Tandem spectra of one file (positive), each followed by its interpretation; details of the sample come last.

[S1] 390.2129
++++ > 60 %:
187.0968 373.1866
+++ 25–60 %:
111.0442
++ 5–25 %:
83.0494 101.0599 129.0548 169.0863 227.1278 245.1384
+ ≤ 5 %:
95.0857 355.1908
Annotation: Composition C18H32NO8+; not identified further. Likely class: Carboxylic acids and derivatives. Retention time: 534 s.
Peak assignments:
  373.1866 C18H29O8+ (loss of NH3)
  245.1384 C12H21O5+
  227.1278 C12H19O4+
  187.0968 C9H15O4+
  169.0863 C9H13O3+
  129.0548 C6H9O3+
  111.0442 C6H7O2+
  101.0599 C5H9O2+
  95.0857 C7H11+
  83.0494 C5H7O+

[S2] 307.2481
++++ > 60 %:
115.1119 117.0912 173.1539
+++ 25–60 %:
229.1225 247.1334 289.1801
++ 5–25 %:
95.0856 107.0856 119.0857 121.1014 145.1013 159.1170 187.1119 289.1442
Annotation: Ion C16H35O5+, likely [M+H]+ of C16H34O5; structure open. Retention time: 539 s.
Peak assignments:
  173.1539 C10H21O2+
  159.1170 C12H15+
  145.1013 C11H13+
  121.1014 C9H13+
  119.0857 C9H11+
  117.0912 C6H13O2+
  115.1119 C7H15O+
  107.0856 C8H11+
  95.0856 C7H11+
Candidates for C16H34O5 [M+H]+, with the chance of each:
  CCCCOCC(C)OCC(C)OCC(C)OCC(C)O: 9%
  2-[2-[2-(2-butoxypropoxy)propoxy]propoxy]propan-1-ol, CCCCOC(C)COC(C)COC(C)COC(C)CO: 4%
  none of these: 87%

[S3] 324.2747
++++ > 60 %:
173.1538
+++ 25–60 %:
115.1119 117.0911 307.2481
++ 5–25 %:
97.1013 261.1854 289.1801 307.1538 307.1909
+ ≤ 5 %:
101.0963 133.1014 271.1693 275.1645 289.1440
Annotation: Ion C16H38NO5+, likely [M+NH4]+ of C16H34O5; structure open. Likely class: Organooxygen compounds. Retention time: 540 s.
Peak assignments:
  307.2481 C16H35O5+ (loss of NH3)
  173.1538 C10H21O2+
  133.1014 C10H13+
  117.0911 C6H13O2+
  115.1119 C7H15O+
  101.0963 C6H13O+
  97.1013 C7H13+
Candidates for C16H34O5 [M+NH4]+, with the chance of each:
  CCCCOCC(C)OCC(C)OCC(C)OCC(C)O: 45%
  3-[3-[3-(3-butoxypropoxy)propoxy]propoxy]propan-1-ol, CCCCOCCCOCCCOCCCOCCCO: 16%
  2-[2-[2-(2-butoxypropoxy)propoxy]propoxy]propan-1-ol, CCCCOC(C)COC(C)COC(C)COC(C)CO: 4%
  none of these: 35%

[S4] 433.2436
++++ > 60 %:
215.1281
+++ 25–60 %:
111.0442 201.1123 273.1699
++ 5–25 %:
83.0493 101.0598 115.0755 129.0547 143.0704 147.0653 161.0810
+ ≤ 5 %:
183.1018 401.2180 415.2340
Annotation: Ion C21H37O9+, likely [M+H]+ of C21H36O9; structure open. Retention time: 542 s.
Peak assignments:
  415.2340 C21H35O8+ (loss of H2O)
  401.2180 C20H33O8+ (loss of CH4O)
  273.1699 C14H25O5+
  215.1281 C11H19O4+
  201.1123 C10H17O4+
  183.1018 C10H15O3+
  161.0810 C7H13O4+
  147.0653 C6H11O4+
  143.0704 C7H11O3+
  129.0547 C6H9O3+
  115.0755 C6H11O2+
  111.0442 C6H7O2+
  101.0598 C5H9O2+
  83.0493 C5H7O+

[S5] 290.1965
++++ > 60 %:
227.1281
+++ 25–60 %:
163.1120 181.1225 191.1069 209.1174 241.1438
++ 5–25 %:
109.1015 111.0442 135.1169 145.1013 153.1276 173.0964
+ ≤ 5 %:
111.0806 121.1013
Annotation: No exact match. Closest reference: 4-Oxododecanedioic acid, O=C(O)CCCCCCCC(=O)CCC(=O)O ([M+NH4]+ 262.1649), shifted by +28.0313 (+C2H4). That gives C14H24O5 ([M+NH4]+). The scaffold is a hypothesis. Retention time: 543 s.
Peak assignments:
  227.1281 C12H19O4+ (loss of C2H9NO)
  209.1174 C12H17O3+ (loss of C2H11NO2)
  191.1069 C12H15O2+ (loss of C2H13NO3)
  181.1225 C11H17O2+
  173.0964 C12H13O+
  163.1120 C11H15O+
  153.1276 C10H17O+
  145.1013 C11H13+
  135.1169 C10H15+
  121.1013 C9H13+
  111.0806 C7H11O+
  111.0442 C6H7O2+
  109.1015 C8H13+

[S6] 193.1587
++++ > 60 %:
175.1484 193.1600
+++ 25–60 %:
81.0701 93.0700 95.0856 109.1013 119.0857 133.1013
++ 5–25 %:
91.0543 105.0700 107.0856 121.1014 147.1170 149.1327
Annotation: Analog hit: 12-Hydroxy lauric acid | O=C(O)CCCCCCCCCCCO | [M+H-2H2O]+ | delta +12.0000 | +C. That gives C13H21O+. Treat the relationship as a lead only. Retention time: 553 s.
Peak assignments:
  193.1600 C13H21O+ precursor
  175.1484 C13H19+ (loss of H2O)
  149.1327 C11H17+ (loss of C2H4O)
  147.1170 C11H15+ (loss of C2H6O)
  133.1013 C10H13+ (loss of C3H8O)
  121.1014 C9H13+ (loss of C4H8O)
  119.0857 C9H11+ (loss of C4H10O)
  109.1013 C8H13+ (loss of C5H8O)
  107.0856 C8H11+ (loss of C5H10O)
  105.0700 C8H9+ (loss of C5H12O)
  95.0856 C7H11+ (loss of C6H10O)
  93.0700 C7H9+
  91.0543 C7H7+
  81.0701 C6H9+

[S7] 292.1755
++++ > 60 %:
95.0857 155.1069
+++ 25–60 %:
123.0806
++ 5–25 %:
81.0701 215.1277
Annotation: Composition C13H26NO6+; not identified further. Retention time: 554 s.
Peak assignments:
  215.1277 C11H19O4+ (loss of C2H7NO2)
  155.1069 C9H15O2+
  123.0806 C8H11O+
  95.0857 C7H11+
  81.0701 C6H9+

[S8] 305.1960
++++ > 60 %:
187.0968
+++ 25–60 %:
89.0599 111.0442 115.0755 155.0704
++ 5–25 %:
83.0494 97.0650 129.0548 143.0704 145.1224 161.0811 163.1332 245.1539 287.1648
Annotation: Ion C15H29O6+, likely [M+H]+ of C15H28O6; structure open. Likely class: Fatty Acyls. Retention time: 555 s.
Peak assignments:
  187.0968 C9H15O4+
  163.1332 C8H19O3+
  161.0811 C7H13O4+
  155.0704 C8H11O3+
  145.1224 C8H17O2+
  143.0704 C7H11O3+
  129.0548 C6H9O3+
  115.0755 C6H11O2+
  111.0442 C6H7O2+
  97.0650 C6H9O+
  89.0599 C4H9O2+
  83.0494 C5H7O+

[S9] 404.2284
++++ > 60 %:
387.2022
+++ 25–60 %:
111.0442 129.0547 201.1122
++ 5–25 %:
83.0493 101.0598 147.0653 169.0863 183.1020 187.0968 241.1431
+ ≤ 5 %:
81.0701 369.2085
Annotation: Composition C19H34NO8+; not identified further. May be an in-source fragment. Retention time: 555 s.
Peak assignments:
  387.2022 C19H31O8+ (loss of NH3)
  241.1431 C13H21O4+
  201.1122 C10H17O4+
  187.0968 C9H15O4+
  183.1020 C10H15O3+
  169.0863 C9H13O3+
  147.0653 C6H11O4+
  129.0547 C6H9O3+
  111.0442 C6H7O2+
  101.0598 C5H9O2+
  83.0493 C5H7O+
  81.0701 C6H9+

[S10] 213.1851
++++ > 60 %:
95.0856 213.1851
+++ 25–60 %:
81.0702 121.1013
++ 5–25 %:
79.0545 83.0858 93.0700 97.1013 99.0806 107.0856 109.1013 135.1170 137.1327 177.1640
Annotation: Ion C13H25O2+, likely [M+H]+ of C13H24O2; structure open. Retention time: 564 s.
Peak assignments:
  213.1851 C13H25O2+ precursor
  177.1640 C13H21+ (loss of 2 H2O)
  137.1327 C10H17+ (loss of C3H8O2)
  135.1170 C10H15+ (loss of C3H10O2)
  109.1013 C8H13+
  107.0856 C8H11+
  99.0806 C6H11O+
  97.1013 C7H13+
  95.0856 C7H11+
  93.0700 C7H9+
  83.0858 C6H11+
  81.0702 C6H9+
  79.0545 C6H7+

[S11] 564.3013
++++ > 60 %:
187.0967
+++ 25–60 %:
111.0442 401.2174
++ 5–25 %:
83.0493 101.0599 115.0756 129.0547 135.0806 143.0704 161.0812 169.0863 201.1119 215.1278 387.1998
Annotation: Ion C26H46NO12+, likely [M+NH4]+ of C26H42O12; structure open. Likely class: Carboxylic acids and derivatives. Retention time: 565 s.
Peak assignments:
  401.2174 C20H33O8+
  215.1278 C11H19O4+
  201.1119 C10H17O4+
  187.0967 C9H15O4+
  169.0863 C9H13O3+
  161.0812 C7H13O4+
  143.0704 C7H11O3+
  135.0806 C9H11O+
  129.0547 C6H9O3+
  115.0756 C6H11O2+
  111.0442 C6H7O2+
  101.0599 C5H9O2+
  83.0493 C5H7O+

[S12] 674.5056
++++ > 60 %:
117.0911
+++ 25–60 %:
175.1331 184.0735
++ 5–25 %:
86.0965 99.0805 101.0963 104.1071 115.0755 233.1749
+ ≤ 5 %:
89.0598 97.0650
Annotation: Composition C33H72NO12+; not identified further. Likely class: Organooxygen compounds. Retention time: 566 s.
Peak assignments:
  233.1749 C12H25O4+
  184.0735 C9H12O4+•
  175.1331 C9H19O3+
  117.0911 C6H13O2+
  115.0755 C6H11O2+
  101.0963 C6H13O+
  99.0805 C6H11O+
  97.0650 C6H9O+
  89.0598 C4H9O2+

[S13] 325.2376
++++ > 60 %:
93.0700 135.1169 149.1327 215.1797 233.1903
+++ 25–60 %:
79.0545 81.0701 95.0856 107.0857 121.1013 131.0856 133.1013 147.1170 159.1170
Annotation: Composition C19H33O4+; not identified further. Retention time: 567 s.
Peak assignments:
  233.1903 C16H25O+ (loss of C3H8O3)
  215.1797 C16H23+
  159.1170 C12H15+
  149.1327 C11H17+
  147.1170 C11H15+
  135.1169 C10H15+
  133.1013 C10H13+
  131.0856 C10H11+
  121.1013 C9H13+
  107.0857 C8H11+
  95.0856 C7H11+
  93.0700 C7H9+
  81.0701 C6H9+
  79.0545 C6H7+

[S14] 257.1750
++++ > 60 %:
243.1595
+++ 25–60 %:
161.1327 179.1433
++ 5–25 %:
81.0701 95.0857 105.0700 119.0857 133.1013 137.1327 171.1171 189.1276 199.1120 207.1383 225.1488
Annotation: Composition C14H25O4+; not identified further. Retention time: 569 s.
Peak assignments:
  243.1595 C13H23O4+ (loss of CH2)
  225.1488 C13H21O3+ (loss of CH4O)
  207.1383 C13H19O2+ (loss of CH6O2)
  189.1276 C13H17O+ (loss of CH8O3)
  179.1433 C12H19O+ (loss of C2H6O3)
  171.1171 C13H15+ (loss of CH10O4)
  161.1327 C12H17+ (loss of C2H8O4)
  137.1327 C10H17+
  133.1013 C10H13+
  119.0857 C9H11+
  105.0700 C8H9+
  95.0857 C7H11+
  81.0701 C6H9+

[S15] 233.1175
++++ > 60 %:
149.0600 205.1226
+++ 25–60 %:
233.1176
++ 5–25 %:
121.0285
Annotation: Composition C14H17O3+; not identified further. Likely class: Organooxygen compounds. Retention time: 573 s.
Peak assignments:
  233.1176 C14H17O3+ precursor
  205.1226 C13H17O2+ (loss of CO)
  149.0600 C9H9O2+ (loss of C5H8O)
  121.0285 C7H5O2+

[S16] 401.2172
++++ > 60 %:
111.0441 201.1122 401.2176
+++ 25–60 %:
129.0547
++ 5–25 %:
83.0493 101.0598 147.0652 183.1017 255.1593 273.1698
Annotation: Composition C20H33O8+; not identified further. Likely class: Carboxylic acids and derivatives. Retention time: 577 s.
Peak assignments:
  401.2176 C20H33O8+ precursor
  273.1698 C14H25O5+
  255.1593 C14H23O4+
  201.1122 C10H17O4+
  183.1017 C10H15O3+
  147.0652 C6H11O4+
  129.0547 C6H9O3+
  111.0441 C6H7O2+
  101.0598 C5H9O2+
  83.0493 C5H7O+

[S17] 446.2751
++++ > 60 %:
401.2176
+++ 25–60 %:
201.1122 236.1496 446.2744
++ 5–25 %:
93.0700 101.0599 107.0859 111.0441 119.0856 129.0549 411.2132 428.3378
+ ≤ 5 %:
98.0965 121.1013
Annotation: Composition C22H40NO8+; not identified further. Retention time: 577 s.
Peak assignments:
  446.2744 C22H40NO8+ precursor
  401.2176 C20H33O8+ (loss of C2H7N)
  236.1496 C10H22NO5+
  201.1122 C10H17O4+
  129.0549 C6H9O3+
  121.1013 C9H13+
  119.0856 C9H11+
  111.0441 C6H7O2+
  107.0859 C8H11+
  101.0599 C5H9O2+
  93.0700 C7H9+

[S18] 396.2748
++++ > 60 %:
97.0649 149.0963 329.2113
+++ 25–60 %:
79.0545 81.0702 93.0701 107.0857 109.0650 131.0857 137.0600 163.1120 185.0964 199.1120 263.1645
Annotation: Composition C22H38NO5+; not identified further. Retention time: 583 s.
Peak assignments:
  329.2113 C21H29O3+ (loss of CH9NO2)
  263.1645 C16H23O3+
  199.1120 C14H15O+
  185.0964 C13H13O+
  163.1120 C11H15O+
  149.0963 C10H13O+
  137.0600 C8H9O2+
  131.0857 C10H11+
  109.0650 C7H9O+
  107.0857 C8H11+
  97.0649 C6H9O+
  93.0701 C7H9+
  81.0702 C6H9+
  79.0545 C6H7+

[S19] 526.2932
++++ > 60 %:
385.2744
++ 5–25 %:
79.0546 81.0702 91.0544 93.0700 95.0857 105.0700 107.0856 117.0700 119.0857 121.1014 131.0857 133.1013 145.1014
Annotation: Fragments are those of a lysophosphatidylethanolamine. Mass fits LPE 22:6, C27H44NO7P, as [M+H]+. Retention time: 584 s.
Peak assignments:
  385.2744 C25H37O3+
  145.1014 C11H13+
  133.1013 C10H13+
  131.0857 C10H11+
  121.1014 C9H13+
  119.0857 C9H11+
  117.0700 C9H9+
  107.0856 C8H11+
  105.0700 C8H9+
  95.0857 C7H11+
  93.0700 C7H9+
  91.0544 C7H7+
  81.0702 C6H9+
  79.0546 C6H7+

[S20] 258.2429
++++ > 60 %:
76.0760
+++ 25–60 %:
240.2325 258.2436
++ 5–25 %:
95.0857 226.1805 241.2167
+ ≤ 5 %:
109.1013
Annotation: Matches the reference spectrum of Lauric isopropanolamide. Formula C15H31NO2, ion [M+H]+, structure CCCCCCCCCCCC(=O)NCC(C)O. The spectrum does not place double bonds or branches. Compound class: Lipids and lipid-like molecules / Fatty Acyls. Retention time: 593 s.
Peak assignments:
  258.2436 C15H32NO2+ precursor
  241.2167 C15H29O2+ (loss of NH3)
  240.2325 C15H30NO+ (loss of H2O)
  109.1013 C8H13+
  95.0857 C7H11+
  76.0760 C3H10NO+

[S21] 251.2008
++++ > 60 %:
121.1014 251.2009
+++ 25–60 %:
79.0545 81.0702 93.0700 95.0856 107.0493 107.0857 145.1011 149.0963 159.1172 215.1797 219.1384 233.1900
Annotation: Composition C16H27O2+; not identified further. Retention time: 596 s.
Peak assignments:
  251.2009 C16H27O2+ precursor
  233.1900 C16H25O+ (loss of H2O)
  215.1797 C16H23+ (loss of 2 H2O)
  149.0963 C10H13O+
  121.1014 C9H13+
  107.0857 C8H11+
  107.0493 C7H7O+
  95.0856 C7H11+
  93.0700 C7H9+
  81.0702 C6H9+
  79.0545 C6H7+

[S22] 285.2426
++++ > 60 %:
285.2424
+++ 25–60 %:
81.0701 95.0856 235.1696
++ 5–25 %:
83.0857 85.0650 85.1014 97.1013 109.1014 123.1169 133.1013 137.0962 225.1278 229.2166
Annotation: Composition C17H33O3+; not identified further. Retention time: 600 s.
Peak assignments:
  285.2424 C17H33O3+ precursor
  229.2166 C14H29O2+ (loss of C3H4O)
  137.0962 C9H13O+
  133.1013 C10H13+
  123.1169 C9H15+
  109.1014 C8H13+
  97.1013 C7H13+
  95.0856 C7H11+
  85.1014 C6H13+
  85.0650 C5H9O+
  83.0857 C6H11+
  81.0701 C6H9+

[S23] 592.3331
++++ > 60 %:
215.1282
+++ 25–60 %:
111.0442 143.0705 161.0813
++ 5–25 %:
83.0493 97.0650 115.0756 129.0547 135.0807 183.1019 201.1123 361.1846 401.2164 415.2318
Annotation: Ion C28H50NO12+, likely [M+NH4]+ of C28H46O12; structure open. Retention time: 605 s.
Peak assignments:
  401.2164 C20H33O8+
  215.1282 C11H19O4+
  201.1123 C10H17O4+
  183.1019 C10H15O3+
  161.0813 C7H13O4+
  143.0705 C7H11O3+
  135.0807 C9H11O+
  129.0547 C6H9O3+
  115.0756 C6H11O2+
  111.0442 C6H7O2+
  97.0650 C6H9O+
  83.0493 C5H7O+

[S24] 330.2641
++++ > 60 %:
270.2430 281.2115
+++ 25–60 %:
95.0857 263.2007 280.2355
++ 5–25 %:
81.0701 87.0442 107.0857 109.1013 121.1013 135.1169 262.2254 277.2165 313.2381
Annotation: Composition C18H36NO4+; not identified further. Retention time: 609 s.
Peak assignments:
  313.2381 C18H33O4+ (loss of NH3)
  281.2115 C17H29O3+ (loss of CH7NO)
  277.2165 C18H29O2+ (loss of 2 H2O + NH3)
  270.2430 C16H32NO2+ (loss of C2H4O2)
  263.2007 C17H27O2+ (loss of CH9NO2)
  135.1169 C10H15+
  121.1013 C9H13+
  109.1013 C8H13+
  107.0857 C8H11+
  95.0857 C7H11+
  87.0442 C4H7O2+
  81.0701 C6H9+

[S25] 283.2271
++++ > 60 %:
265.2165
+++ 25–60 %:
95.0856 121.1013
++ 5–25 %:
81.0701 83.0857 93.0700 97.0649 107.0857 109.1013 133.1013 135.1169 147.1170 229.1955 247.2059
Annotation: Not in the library, but it fragments like FA 18:2;O offset by -14.0157 = -CH2. Ion C17H31O3+, neutral C17H30O3. Suggests one CH2 fewer (demethylated form or lower homolog). The scaffold is a hypothesis. Retention time: 613 s.
Peak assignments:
  265.2165 C17H29O2+ (loss of H2O)
  247.2059 C17H27O+ (loss of 2 H2O)
  229.1955 C17H25+ (loss of 3 H2O)
  147.1170 C11H15+
  135.1169 C10H15+
  133.1013 C10H13+
  121.1013 C9H13+
  109.1013 C8H13+
  107.0857 C8H11+
  97.0649 C6H9O+
  95.0856 C7H11+
  93.0700 C7H9+
  83.0857 C6H11+
  81.0701 C6H9+

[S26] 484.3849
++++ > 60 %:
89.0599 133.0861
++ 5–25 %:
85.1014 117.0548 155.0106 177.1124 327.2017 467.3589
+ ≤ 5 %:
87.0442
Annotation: Ion C24H54NO8+, likely [M+NH4]+ of C24H50O8; structure open. Likely class: Organooxygen compounds. Retention time: 613 s.
Peak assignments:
  467.3589 C24H51O8+ (loss of NH3)
  327.2017 C14H31O8+
  177.1124 C8H17O4+
  133.0861 C6H13O3+
  117.0548 C5H9O3+
  89.0599 C4H9O2+
  87.0442 C4H7O2+
  85.1014 C6H13+
Candidates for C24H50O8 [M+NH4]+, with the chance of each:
  CCCCCCCCCCOCCOCCOCCOCCOCCOCCOCCO: 50%
  none of these: 50%

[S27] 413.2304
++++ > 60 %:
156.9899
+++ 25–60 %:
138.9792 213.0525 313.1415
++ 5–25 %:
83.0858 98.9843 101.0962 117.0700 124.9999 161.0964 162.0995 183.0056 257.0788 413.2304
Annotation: Ion C18H38O8P+, likely [M+H]+ of C18H37O8P; structure open. Retention time: 618 s.
Peak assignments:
  413.2304 C18H38O8P+ precursor
  313.1415 C12H26O7P+
  257.0788 C8H18O7P+
  213.0525 C6H14O6P+
  183.0056 C4H8O6P+
  161.0964 C11H13O+
  156.9899 C2H6O6P+
  138.9792 C2H4O5P+
  124.9999 C2H6O4P+
  117.0700 C9H9+
  101.0962 C6H13O+
  98.9843 H4O4P+
  83.0858 C6H11+
Candidates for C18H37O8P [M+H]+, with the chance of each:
  CCCCOCCOP(=O)(OCCOCCCC)OCC(=O)OCCCC (in silico): 17%
  none of these: 83%

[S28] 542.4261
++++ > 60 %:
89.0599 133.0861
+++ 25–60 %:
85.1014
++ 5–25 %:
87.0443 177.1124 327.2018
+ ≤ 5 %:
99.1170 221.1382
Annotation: Level 3: related to the [M+NH4]+ ion of Polidocanol, CCCCCCCCCCCCOCCOCCOCCOCCOCCOCCOCCOCCOCCO, with -C3H6O (-58.0419 Da). Formula C27H56O9, [M+NH4]+. The link is tentative. Retention time: 628 s.
Peak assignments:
  327.2018 C14H31O8+
  221.1382 C10H21O5+
  177.1124 C8H17O4+
  133.0861 C6H13O3+
  99.1170 C7H15+
  89.0599 C4H9O2+
  87.0443 C4H7O2+
  85.1014 C6H13+

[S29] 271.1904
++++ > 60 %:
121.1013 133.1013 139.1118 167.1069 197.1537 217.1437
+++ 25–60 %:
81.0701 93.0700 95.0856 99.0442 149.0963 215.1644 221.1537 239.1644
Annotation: Composition C15H27O4+; not identified further. Retention time: 629 s.
Peak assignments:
  239.1644 C14H23O3+ (loss of CH4O)
  221.1537 C14H21O2+ (loss of CH6O2)
  217.1437 C11H21O4+ (loss of C4H6)
  215.1644 C12H23O3+ (loss of C3H4O)
  197.1537 C12H21O2+ (loss of C3H6O2)
  167.1069 C10H15O2+
  149.0963 C10H13O+
  139.1118 C9H15O+
  133.1013 C10H13+
  121.1013 C9H13+
  99.0442 C5H7O2+
  95.0856 C7H11+
  93.0700 C7H9+
  81.0701 C6H9+

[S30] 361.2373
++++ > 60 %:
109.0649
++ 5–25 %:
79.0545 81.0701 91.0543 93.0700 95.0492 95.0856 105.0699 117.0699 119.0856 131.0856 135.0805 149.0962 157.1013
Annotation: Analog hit: Canrenoic acid | CC12CCC(=O)C=C1C=CC1C2CCC2(C)C1CCC2(O)CCC(=O)O | [M+H]+ | delta +2.0157 | +H2. Likely C22H32O4, observed as [M+H]+. Treat the relationship as a lead only. Retention time: 631 s.
Peak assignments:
  157.1013 C12H13+
  149.0962 C10H13O+
  135.0805 C9H11O+
  131.0856 C10H11+
  119.0856 C9H11+
  117.0699 C9H9+
  109.0649 C7H9O+
  105.0699 C8H9+
  95.0856 C7H11+
  95.0492 C6H7O+
  93.0700 C7H9+
  91.0543 C7H7+
  81.0701 C6H9+
  79.0545 C6H7+

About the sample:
Source given for the study: Ocean Environmental Samples
MS platform: Q Exactive
Study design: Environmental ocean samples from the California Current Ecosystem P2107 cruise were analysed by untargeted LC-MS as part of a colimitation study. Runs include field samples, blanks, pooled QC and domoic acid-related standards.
Method: Q Exactive
Data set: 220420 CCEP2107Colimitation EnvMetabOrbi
